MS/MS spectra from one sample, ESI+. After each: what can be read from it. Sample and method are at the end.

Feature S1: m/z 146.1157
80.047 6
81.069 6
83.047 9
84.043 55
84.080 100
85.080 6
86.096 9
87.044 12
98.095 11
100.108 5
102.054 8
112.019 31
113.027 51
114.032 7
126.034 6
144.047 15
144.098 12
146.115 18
The ion is C7H16NO2+. It comes off at 16 s.
Peak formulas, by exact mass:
  m/z 81.069 C6H9+ (loss of CH7NO2)
  m/z 84.043 C4H6NO+ (loss of C3H10O)
  m/z 84.080 C5H10N+ (loss of C2H6O2)
  m/z 86.096 C5H12N+ (loss of C2H4O2)
  m/z 87.044 C4H7O2+ (loss of C3H9N)
  m/z 98.095 C6H12N+ (loss of CH4O2)
  m/z 102.054 C4H8NO2+ (loss of C3H8)
  m/z 146.115 precursor

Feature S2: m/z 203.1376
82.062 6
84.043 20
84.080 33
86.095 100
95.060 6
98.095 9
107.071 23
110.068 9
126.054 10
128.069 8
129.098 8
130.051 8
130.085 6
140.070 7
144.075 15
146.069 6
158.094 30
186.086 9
The ion is C9H19N2O3+. It comes off at 23 s.
Peak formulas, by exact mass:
  m/z 84.043 C4H6NO+
  m/z 84.080 C5H10N+
  m/z 86.095 C5H12N+
  m/z 95.060 C5H7N2+
  m/z 98.095 C6H12N+
  m/z 126.054 C6H8NO2+ (loss of C3H11NO)
  m/z 128.069 C6H10NO2+ (loss of C3H9NO)
  m/z 130.085 C6H12NO2+ (loss of C3H7NO)
  m/z 140.070 C7H10NO2+ (loss of C2H9NO)

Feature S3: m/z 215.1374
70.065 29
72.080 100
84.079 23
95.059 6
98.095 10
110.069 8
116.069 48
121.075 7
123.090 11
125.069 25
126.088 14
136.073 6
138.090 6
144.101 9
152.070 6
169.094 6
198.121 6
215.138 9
Likely formula C10H18N2O3 ([M+H]+, ion C10H19N2O3+). Likely class: Carboxylic acids and derivatives. It comes off at 23 s.
Chance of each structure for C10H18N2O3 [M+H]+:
  Valylproline, CC(C)C(N)C(=O)N1CCCC1C(=O)O (0.26)
  other (0.74)
Peak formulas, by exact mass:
  m/z 70.065 C4H8N+
  m/z 72.080 C4H10N+
  m/z 84.079 C5H10N+
  m/z 95.059 C5H7N2+
  m/z 98.095 C6H12N+
  m/z 116.069 C5H10NO2+ (loss of C5H9NO)
  m/z 121.075 C7H9N2+ (loss of C3H10O3)
  m/z 123.090 C7H11N2+ (loss of C3H8O3)
  m/z 125.069 C6H9N2O+ (loss of C4H10O2)
  m/z 136.073 C8H10NO+ (loss of C2H9NO2)
  m/z 138.090 C8H12NO+ (loss of C2H7NO2)
  m/z 144.101 C7H14NO2+ (loss of C3H5NO)
  m/z 152.070 C8H10NO2+ (loss of C2H9NO)
  m/z 215.138 precursor

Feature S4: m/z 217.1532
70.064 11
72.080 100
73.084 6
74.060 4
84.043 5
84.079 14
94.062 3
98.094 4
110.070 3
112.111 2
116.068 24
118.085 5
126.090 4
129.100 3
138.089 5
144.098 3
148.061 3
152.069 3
Likely formula C10H20N2O3 ([M+H]+, ion C10H21N2O3+). Likely class: Carboxylic acids and derivatives. It comes off at 24 s.
Chance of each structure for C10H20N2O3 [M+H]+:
  Valylvaline, CC(C)C(N)C(=O)NC(C(=O)O)C(C)C (0.16)
  other (0.84)
Peak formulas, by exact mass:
  m/z 70.064 C4H8N+
  m/z 72.080 C4H10N+
  m/z 74.060 C3H8NO+
  m/z 84.043 C4H6NO+
  m/z 84.079 C5H10N+
  m/z 116.068 C5H10NO2+
  m/z 118.085 C5H12NO2+ (loss of C5H9NO)
  m/z 138.089 C8H12NO+ (loss of C2H9NO2)

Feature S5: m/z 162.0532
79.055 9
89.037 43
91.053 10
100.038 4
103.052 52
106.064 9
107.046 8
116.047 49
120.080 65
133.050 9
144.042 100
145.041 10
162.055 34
The ion is C9H8NO2+. It comes off at 40 s.
Peak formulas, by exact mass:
  m/z 89.037 C7H5+ (loss of C2H3NO2)
  m/z 91.053 C7H7+ (loss of C2HNO2)
  m/z 103.052 C8H7+ (loss of CHNO2)
  m/z 106.064 C7H8N+ (loss of C2O2)
  m/z 116.047 C8H6N+ (loss of CH2O2)
  m/z 144.042 C9H6NO+ (loss of H2O)
  m/z 162.055 precursor

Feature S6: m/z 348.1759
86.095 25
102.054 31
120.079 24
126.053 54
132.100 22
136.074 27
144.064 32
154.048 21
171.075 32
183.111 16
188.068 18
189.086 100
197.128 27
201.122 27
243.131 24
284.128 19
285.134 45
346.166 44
Likely formula C14H25N3O7 ([M+H]+, ion C14H26N3O7+). It comes off at 51 s.
Chance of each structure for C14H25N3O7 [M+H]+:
  Ser-Glu-Ile, CCC(C)C(NC(=O)C(CCC(=O)O)NC(=O)C(N)CO)C(=O)O (0.08)
  Ser-Glu-Leu, CC(C)CC(NC(=O)C(CCC(=O)O)NC(=O)C(N)CO)C(=O)O (0.03)
  other (0.89)
Peak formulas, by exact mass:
  m/z 86.095 C5H12N+
  m/z 102.054 C4H8NO2+
  m/z 120.079 C8H10N+
  m/z 126.053 C6H8NO2+
  m/z 132.100 C6H14NO2+
  m/z 136.074 C8H10NO+
  m/z 144.064 C6H10NO3+
  m/z 154.048 C7H8NO3+
  m/z 171.075 C7H11N2O3+
  m/z 183.111 C9H15N2O2+
  m/z 188.068 C11H10NO2+
  m/z 189.086 C7H13N2O4+
  m/z 201.122 C9H17N2O3+
  m/z 243.131 C11H19N2O4+

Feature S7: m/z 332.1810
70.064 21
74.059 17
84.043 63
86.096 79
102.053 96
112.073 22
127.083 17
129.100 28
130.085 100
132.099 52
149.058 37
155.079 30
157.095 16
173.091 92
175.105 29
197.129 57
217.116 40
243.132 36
Likely formula C14H25N3O6 ([M+H]+, ion C14H26N3O6+). It comes off at 63 s.
Chance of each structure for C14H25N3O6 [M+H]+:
  Glu-Ala-Ile, CCC(C)C(NC(=O)C(C)NC(=O)C(N)CCC(=O)O)C(=O)O (0.08)
  Glu-Ala-Leu, CC(C)CC(NC(=O)C(C)NC(=O)C(N)CCC(=O)O)C(=O)O (0.03)
  other (0.89)
Peak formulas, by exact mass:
  m/z 70.064 C4H8N+
  m/z 74.059 C3H8NO+
  m/z 84.043 C4H6NO+
  m/z 86.096 C5H12N+
  m/z 102.053 C4H8NO2+
  m/z 129.100 C6H13N2O+
  m/z 130.085 C6H12NO2+
  m/z 132.099 C6H14NO2+
  m/z 149.058 C9H9O2+
  m/z 155.079 C7H11N2O2+
  m/z 157.095 C7H13N2O2+
  m/z 173.091 C7H13N2O3+
  m/z 175.105 C7H15N2O3+
  m/z 217.116 C9H17N2O4+
  m/z 243.132 C11H19N2O4+ (loss of C3H7NO2)

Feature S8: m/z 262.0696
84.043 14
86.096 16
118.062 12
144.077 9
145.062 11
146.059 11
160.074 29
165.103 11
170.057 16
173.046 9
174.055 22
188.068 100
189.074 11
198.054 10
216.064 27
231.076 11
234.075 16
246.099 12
The ion is C13H12NO5+. It comes off at 68 s.
Peak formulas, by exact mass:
  m/z 84.043 C4H6NO+
  m/z 146.059 C9H8NO+
  m/z 160.074 C10H10NO+
  m/z 170.057 C11H8NO+ (loss of C2H4O4)
  m/z 174.055 C10H8NO2+ (loss of C3H4O3)
  m/z 188.068 C11H10NO2+ (loss of C2H2O3)
  m/z 198.054 C12H8NO2+ (loss of CH2O2 + H2O)
  m/z 216.064 C12H10NO3+ (loss of CH2O2)
  m/z 234.075 C12H12NO4+ (loss of CO)

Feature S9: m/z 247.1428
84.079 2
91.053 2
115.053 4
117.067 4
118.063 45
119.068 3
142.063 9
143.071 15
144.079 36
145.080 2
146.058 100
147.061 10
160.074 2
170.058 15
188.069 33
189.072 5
The ion is C14H19N2O2+. Likely class: Carboxylic acids and derivatives. It comes off at 75 s.
Peak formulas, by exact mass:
  m/z 118.063 C8H8N+
  m/z 142.063 C10H8N+
  m/z 144.079 C10H10N+
  m/z 146.058 C9H8NO+
  m/z 170.058 C11H8NO+ (loss of C3H11NO)
  m/z 188.069 C11H10NO2+ (loss of C3H9N)

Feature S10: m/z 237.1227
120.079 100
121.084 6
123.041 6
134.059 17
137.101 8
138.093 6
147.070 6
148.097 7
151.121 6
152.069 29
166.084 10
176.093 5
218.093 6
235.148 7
Likely formula C12H16N2O3 ([M+H]+, ion C12H17N2O3+). It comes off at 95 s.
Peak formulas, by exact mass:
  m/z 120.079 C8H10N+
  m/z 134.059 C8H8NO+
  m/z 151.121 C9H15N2+ (loss of C3H2O3)
  m/z 152.069 C8H10NO2+ (loss of C4H7NO)
  m/z 166.084 C9H12NO2+ (loss of C3H5NO)

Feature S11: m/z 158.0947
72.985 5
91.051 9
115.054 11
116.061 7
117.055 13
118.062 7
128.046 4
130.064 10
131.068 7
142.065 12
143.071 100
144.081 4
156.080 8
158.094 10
The ion is C11H12N+. May be an in-source fragment. It comes off at 105 s.
Peak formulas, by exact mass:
  m/z 115.054 C9H7+ (loss of C2H5N)
  m/z 130.064 C9H8N+ (loss of C2H4)
  m/z 142.065 C10H8N+ (loss of CH4)
  m/z 158.094 precursor

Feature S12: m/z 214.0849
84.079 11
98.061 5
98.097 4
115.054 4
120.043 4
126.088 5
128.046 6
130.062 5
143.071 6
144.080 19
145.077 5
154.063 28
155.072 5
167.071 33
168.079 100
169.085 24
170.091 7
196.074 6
Likely formula C13H11NO2 ([M+H]+, ion C13H12NO2+). It comes off at 105 s.
Chance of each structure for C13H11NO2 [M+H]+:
  5-(1H-indol-3-yl)penta-2,4-dienoic acid, O=C(O)C=CC=Cc1c[nH]c2ccccc12 (0.07)
  2-(3H-pyrrolo[1,2-a]indol-3-yl)acetic acid, O=C(O)CC1C=Cn2c1cc1ccccc12 (0.05)
  other (0.88)
Peak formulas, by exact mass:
  m/z 115.054 C9H7+ (loss of C4H5NO2)
  m/z 120.043 C7H6NO+ (loss of C6H6O)
  m/z 144.080 C10H10N+ (loss of C3H2O2)
  m/z 154.063 C11H8N+ (loss of C2H4O2)
  m/z 168.079 C12H10N+ (loss of CH2O2)
  m/z 196.074 C13H10NO+ (loss of H2O)

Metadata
Source: Homo sapiens
Mass spectrometer: maXis
Material: homogenized human fecal material
Method: positive polarity, maXis Q-TOF
Dataset: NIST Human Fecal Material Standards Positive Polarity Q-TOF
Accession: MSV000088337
